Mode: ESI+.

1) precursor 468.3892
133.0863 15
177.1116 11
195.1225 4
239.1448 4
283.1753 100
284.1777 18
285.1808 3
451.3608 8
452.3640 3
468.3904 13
Ion C24H54NO7+, likely [M+NH4]+ of C24H50O7; structure open. Likely class: Organooxygen compounds. Retention time: 386 s.
Candidates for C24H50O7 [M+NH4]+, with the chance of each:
- Hexaethylene glycol monododecyl ether, CCCCCCCCCCCCOCCOCCOCCOCCOCCOCCO (30%)
- CCCCCCCCCCC(C)OCCOCCOCCOCCOCCOCCO (in silico) (7%)
- CC(C)CC(C)CC(CC(C)C)OCCOCCOCCOCCOCCOCCO (7%)
- something else (56%)
Peaks:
- 468.3904 C24H54NO7+ (precursor)
- 451.3608 C24H51O7+
- 283.1753 C12H27O7+

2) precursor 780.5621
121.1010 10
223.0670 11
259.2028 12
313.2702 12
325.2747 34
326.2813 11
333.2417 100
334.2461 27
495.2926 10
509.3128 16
[M+NH4]+ of MGDG 17:1_18:4, C44H74O10 (rule-based lipid annotation). Retention time: 668 s.
Peaks:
- 509.3128 C28H45O8+
- 495.2926 C27H43O8+
- 333.2417 C21H33O3+
- 325.2747 C20H37O3+
- 121.1010 C9H13+

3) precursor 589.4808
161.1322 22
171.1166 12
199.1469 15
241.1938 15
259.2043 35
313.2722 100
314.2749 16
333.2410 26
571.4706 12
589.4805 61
Ion C37H65O5+, likely [M+H]+ of C37H64O5; structure open. Likely class: Glycerolipids. Retention time: 672 s.
Peaks:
- 589.4805 C37H65O5+ (precursor)
- 571.4706 C37H63O4+
- 333.2410 C21H33O3+
- 313.2722 C19H37O3+
- 259.2043 C18H27O+
- 241.1938 C18H25+
- 199.1469 C15H19+
- 171.1166 C13H15+
- 161.1322 C12H17+

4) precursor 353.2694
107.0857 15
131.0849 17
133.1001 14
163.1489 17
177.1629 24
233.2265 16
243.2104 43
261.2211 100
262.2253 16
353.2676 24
The ion is C21H37O4+. Likely class: Glycerolipids. Retention time: 291 s.
Peaks:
- 353.2676 C21H37O4+ (precursor)
- 261.2211 C18H29O+
- 243.2104 C18H27+
- 233.2265 C17H29+
- 177.1629 C13H21+
- 163.1489 C12H19+
- 133.1001 C10H13+
- 131.0849 C10H11+
- 107.0857 C8H11+

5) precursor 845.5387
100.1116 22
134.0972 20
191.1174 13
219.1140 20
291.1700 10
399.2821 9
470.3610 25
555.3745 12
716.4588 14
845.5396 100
Ion C44H73N6O10+, likely [M+H]+ of C44H72N6O10; structure open. Retention time: 193 s.
Peaks:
- 845.5396 C44H73N6O10+ (precursor)
- 399.2821 C16H39N4O7+
- 291.1700 C16H23N2O3+
- 219.1140 C12H15N2O2+
- 191.1174 C11H15N2O+
- 134.0972 C9H12N+
- 100.1116 C6H14N+

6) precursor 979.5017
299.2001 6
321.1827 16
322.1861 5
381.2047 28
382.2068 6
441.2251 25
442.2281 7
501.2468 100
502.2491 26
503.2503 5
The ion is C52H76NaO16+. Likely class: Prenol lipids. Retention time: 422 s.
Peaks:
- 299.2001 C20H27O2+

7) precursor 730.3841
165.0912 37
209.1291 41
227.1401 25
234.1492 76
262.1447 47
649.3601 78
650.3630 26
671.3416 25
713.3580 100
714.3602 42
Ion C37H56N5O8S+, likely [M+NH4]+ of C37H52N4O8S; structure open. Retention time: 200 s.
Peaks:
- 713.3580 C37H53N4O8S+
- 262.1447 C15H20NO3+
- 234.1492 C14H20NO2+
- 227.1401 C11H19N2O3+
- 209.1291 C11H17N2O2+
- 165.0912 C10H13O2+

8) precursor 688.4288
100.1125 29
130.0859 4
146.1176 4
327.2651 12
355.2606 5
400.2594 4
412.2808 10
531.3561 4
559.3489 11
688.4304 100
Ion C36H58N5O8+, likely [M+H]+ of C36H57N5O8; structure open. Retention time: 187 s.
Peaks:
- 688.4304 C36H58N5O8+ (precursor)
- 412.2808 C21H38N3O5+
- 400.2594 C23H34N3O3+
- 327.2651 C18H35N2O3+
- 146.1176 C7H16NO2+
- 130.0859 C6H12NO2+
- 100.1125 C6H14N+

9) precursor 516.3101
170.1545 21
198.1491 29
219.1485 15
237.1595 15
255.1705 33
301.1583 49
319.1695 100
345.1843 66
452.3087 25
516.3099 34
Ion C25H46N3O6S+, likely [M+H]+ of C25H45N3O6S; structure open. Likely class: Carboxylic acids and derivatives. Retention time: 197 s.
Candidates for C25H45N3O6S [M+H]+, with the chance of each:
- Carmaphycin A, CCCCCC(=O)NC(C(=O)NC(CC[S+](C)[O-])C(=O)NC(CC(C)C)C(=O)C1(C)CO1)C(C)C (24%)
- something else (76%)
Peaks:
- 516.3099 C25H46N3O6S+ (precursor)
- 452.3087 C24H42N3O5+
- 345.1843 C16H29N2O4S+
- 319.1695 C14H27N2O4S+
- 301.1583 C14H25N2O3S+
- 255.1705 C13H23N2O3+
- 237.1595 C13H21N2O2+
- 219.1485 C13H19N2O+
- 198.1491 C11H20NO2+
- 170.1545 C10H20NO+

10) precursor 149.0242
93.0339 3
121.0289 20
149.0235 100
The ion is C8H5O3+. Retention time: 598 s.
Peaks:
- 149.0235 C8H5O3+ (precursor)
- 121.0289 C7H5O2+
- 93.0339 C6H5O+

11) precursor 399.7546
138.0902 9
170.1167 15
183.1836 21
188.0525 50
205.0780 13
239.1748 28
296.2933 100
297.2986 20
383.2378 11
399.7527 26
No confident match or formula. Retention time: 302 s.

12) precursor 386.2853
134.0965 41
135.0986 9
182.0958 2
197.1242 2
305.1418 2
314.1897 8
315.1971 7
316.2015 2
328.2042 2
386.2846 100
Ion C28H36N+, likely [M+H]+ of C28H35N; structure open. Likely class: Benzene and substituted derivatives. Retention time: 587 s.
Peaks:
- 386.2846 C28H36N+ (precursor)
- 328.2042 C24H26N+
- 315.1971 C23H25N+•
- 314.1897 C23H24N+
- 182.0958 C13H12N+
- 134.0965 C9H12N+

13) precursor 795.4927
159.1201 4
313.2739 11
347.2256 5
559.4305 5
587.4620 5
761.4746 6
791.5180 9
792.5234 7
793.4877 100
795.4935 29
No confident match or formula. Retention time: 586 s.

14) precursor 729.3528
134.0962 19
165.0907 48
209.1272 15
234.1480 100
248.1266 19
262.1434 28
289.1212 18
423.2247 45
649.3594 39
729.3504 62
C38H46FN8O6+ fits the precursor and fragments; [M+H]+ of C38H45FN8O6. Structure not assigned. Retention time: 219 s.
Peaks:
- 729.3504 C38H46FN8O6+ (precursor)
- 165.0907 C10H13O2+
- 134.0962 C9H12N+

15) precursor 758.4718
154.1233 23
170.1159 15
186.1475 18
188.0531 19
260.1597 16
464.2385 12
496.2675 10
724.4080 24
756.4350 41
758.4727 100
Unassigned. Retention time: 322 s.

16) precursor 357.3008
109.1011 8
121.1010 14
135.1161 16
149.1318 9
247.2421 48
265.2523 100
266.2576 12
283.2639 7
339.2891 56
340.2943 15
C21H40O4, seen as [M+H]+: MG 18:1. Retention time: 384 s.
Peaks:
- 339.2891 C21H39O3+
- 283.2639 C18H35O2+
- 265.2523 C18H33O+
- 247.2421 C18H31+
- 149.1318 C11H17+
- 135.1161 C10H15+
- 121.1010 C9H13+
- 109.1011 C8H13+

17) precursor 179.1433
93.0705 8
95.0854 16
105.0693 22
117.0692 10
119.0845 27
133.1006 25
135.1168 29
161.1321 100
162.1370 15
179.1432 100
The ion is C12H19O+. Retention time: 232 s.
Peaks:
- 179.1432 C12H19O+ (precursor)
- 161.1321 C12H17+
- 135.1168 C10H15+
- 133.1006 C10H13+
- 119.0845 C9H11+
- 117.0692 C9H9+
- 105.0693 C8H9+
- 95.0854 C7H11+
- 93.0705 C7H9+

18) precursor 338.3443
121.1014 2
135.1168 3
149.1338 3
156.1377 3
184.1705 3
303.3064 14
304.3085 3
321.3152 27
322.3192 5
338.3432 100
The ion is C22H44NO+. Retention time: 603 s.
Peaks:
- 338.3432 C22H44NO+ (precursor)
- 321.3152 C22H41O+
- 303.3064 C22H39+
- 184.1705 C11H22NO+
- 156.1377 C9H18NO+
- 135.1168 C10H15+
- 121.1014 C9H13+

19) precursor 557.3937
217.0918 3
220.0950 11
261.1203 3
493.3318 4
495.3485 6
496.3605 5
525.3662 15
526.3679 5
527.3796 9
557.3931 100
Ion C31H54N2NaO5+, likely [M+Na]+ of C31H54N2O5; structure open. Retention time: 482 s.
Candidates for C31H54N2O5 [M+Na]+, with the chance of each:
- CCCCCCCCCC(C)=CC(CC=CCCC(=O)N(C)C(COC)C(=O)N1CCCC1C(C)=O)OC (33%)
- something else (67%)
Peaks:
- 557.3931 C31H54N2NaO5+ (precursor)
- 527.3796 C30H52N2NaO4+
- 525.3662 C30H50N2NaO4+
- 496.3605 C29H49N2NaO3+•
- 261.1203 C12H18N2NaO3+
- 220.0950 C10H15NNaO3+

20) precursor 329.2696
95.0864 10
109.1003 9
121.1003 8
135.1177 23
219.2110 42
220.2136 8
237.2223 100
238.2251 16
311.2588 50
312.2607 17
The ion is C19H37O4+. Retention time: 282 s.
Peaks:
- 311.2588 C19H35O3+
- 237.2223 C16H29O+
- 219.2110 C16H27+
- 135.1177 C10H15+
- 121.1003 C9H13+
- 109.1003 C8H13+
- 95.0864 C7H11+

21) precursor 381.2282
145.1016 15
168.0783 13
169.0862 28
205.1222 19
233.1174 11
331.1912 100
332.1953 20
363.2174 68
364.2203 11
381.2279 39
Ion C21H33O6+, likely [M+H]+ of C21H32O6; structure open. Retention time: 176 s.
Peaks:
- 381.2279 C21H33O6+ (precursor)
- 363.2174 C21H31O5+
- 331.1912 C20H27O4+
- 233.1174 C14H17O3+
- 205.1222 C13H17O2+
- 169.0862 C9H13O3+
- 168.0783 C9H12O3+•
- 145.1016 C11H13+

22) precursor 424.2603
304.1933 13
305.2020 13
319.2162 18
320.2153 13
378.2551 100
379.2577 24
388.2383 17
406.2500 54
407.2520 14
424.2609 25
Ion C25H34N3O3+, likely [M+H]+ of C25H33N3O3; structure open. Retention time: 203 s.
Peaks:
- 424.2609 C25H34N3O3+ (precursor)
- 406.2500 C25H32N3O2+
- 388.2383 C25H30N3O+
- 378.2551 C24H32N3O+
- 320.2153 C23H28O+•
- 319.2162 C22H27N2+
- 305.2020 C21H25N2+
- 304.1933 C21H24N2+•

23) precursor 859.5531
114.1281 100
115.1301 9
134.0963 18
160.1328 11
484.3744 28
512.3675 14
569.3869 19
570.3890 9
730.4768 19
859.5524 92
Ion C45H75N6O10+, likely [M+H]+ of C45H74N6O10; structure open. Likely class: Peptidomimetics. Retention time: 198 s.
Peaks:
- 859.5524 C45H75N6O10+ (precursor)
- 484.3744 C26H50N3O5+
- 160.1328 C8H18NO2+
- 134.0963 C9H12N+
- 114.1281 C7H16N+

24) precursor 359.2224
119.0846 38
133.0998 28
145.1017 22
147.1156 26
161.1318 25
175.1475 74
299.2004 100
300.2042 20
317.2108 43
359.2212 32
The ion is C22H31O4+. Retention time: 422 s.
Peaks:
- 359.2212 C22H31O4+ (precursor)
- 317.2108 C20H29O3+
- 299.2004 C20H27O2+
- 175.1475 C13H19+
- 161.1318 C12H17+
- 147.1156 C11H15+
- 145.1017 C11H13+
- 119.0846 C9H11+

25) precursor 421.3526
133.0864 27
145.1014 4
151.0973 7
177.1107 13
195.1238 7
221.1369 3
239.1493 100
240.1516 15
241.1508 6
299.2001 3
Ion C23H49O6+, likely [M+H]+ of C23H48O6; structure open. Retention time: 430 s.
Candidates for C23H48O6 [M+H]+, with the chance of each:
- 2-[2-[2-[2-(2-tridecoxyethoxy)ethoxy]ethoxy]ethoxy]ethanol, CCCCCCCCCCCCCOCCOCCOCCOCCOCCO (46%)
- CC(C)CC(C)CC(C)CC(C)COCCOCCOCCOCCOCCO (4%)
- CC(C)CC(C)CCCC(C)CCOCCOCCOCCOCCOCCO (3%)
- something else (47%)
Peaks:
- 239.1493 C10H23O6+
- 195.1238 C8H19O5+
- 151.0973 C6H15O4+

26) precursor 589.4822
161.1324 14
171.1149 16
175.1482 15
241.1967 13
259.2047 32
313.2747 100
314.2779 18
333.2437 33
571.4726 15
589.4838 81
Ion C37H65O5+, likely [M+H]+ of C37H64O5; structure open. Likely class: Glycerolipids. Retention time: 619 s.
Peaks:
- 589.4838 C37H65O5+ (precursor)
- 571.4726 C37H63O4+
- 333.2437 C21H33O3+
- 313.2747 C19H37O3+
- 259.2047 C18H27O+
- 175.1482 C13H19+
- 161.1324 C12H17+

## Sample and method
Species: Cyanobacteria
Acquired on: maXis
Project: Cyanobacteria Plate 32 33 34
